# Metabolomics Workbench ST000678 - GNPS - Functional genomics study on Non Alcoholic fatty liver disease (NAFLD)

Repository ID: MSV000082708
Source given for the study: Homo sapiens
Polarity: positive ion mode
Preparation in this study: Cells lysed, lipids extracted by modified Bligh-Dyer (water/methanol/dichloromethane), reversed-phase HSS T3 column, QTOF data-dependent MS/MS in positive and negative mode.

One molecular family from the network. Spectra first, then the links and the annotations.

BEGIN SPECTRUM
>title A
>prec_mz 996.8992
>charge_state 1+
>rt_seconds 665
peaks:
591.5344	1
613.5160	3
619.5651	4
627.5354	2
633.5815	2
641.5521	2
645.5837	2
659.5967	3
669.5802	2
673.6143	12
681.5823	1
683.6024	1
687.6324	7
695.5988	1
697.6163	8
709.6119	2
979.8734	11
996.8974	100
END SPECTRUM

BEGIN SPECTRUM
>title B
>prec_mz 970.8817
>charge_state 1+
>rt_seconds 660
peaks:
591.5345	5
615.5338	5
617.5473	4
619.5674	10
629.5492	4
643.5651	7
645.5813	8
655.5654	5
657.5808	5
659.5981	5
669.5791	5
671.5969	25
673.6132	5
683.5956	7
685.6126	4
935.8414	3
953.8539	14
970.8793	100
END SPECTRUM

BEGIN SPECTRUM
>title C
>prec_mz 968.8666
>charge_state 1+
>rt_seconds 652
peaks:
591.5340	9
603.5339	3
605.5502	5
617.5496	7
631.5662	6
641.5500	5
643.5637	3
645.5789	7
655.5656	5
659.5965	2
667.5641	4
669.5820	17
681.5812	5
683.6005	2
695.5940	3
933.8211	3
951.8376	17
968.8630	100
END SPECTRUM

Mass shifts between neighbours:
C to A: +28.0326, +C2H4
B to A: +26.0175, +C2H2

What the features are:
A: [M+NH4]+ of TG 61:5, C64H114O6 (rule-based lipid annotation).
C: Peaks explained: 951.8376 C62H111O6+, 669.5820 C44H77O4+, 645.5789 C42H77O4+, 591.5340 C38H71O4+. [M+NH4]+ of TG 59:5, C62H110O6 (rule-based lipid annotation).
B: Level 3: TG 59:4 | C62H112O6 | [M+NH4]+.
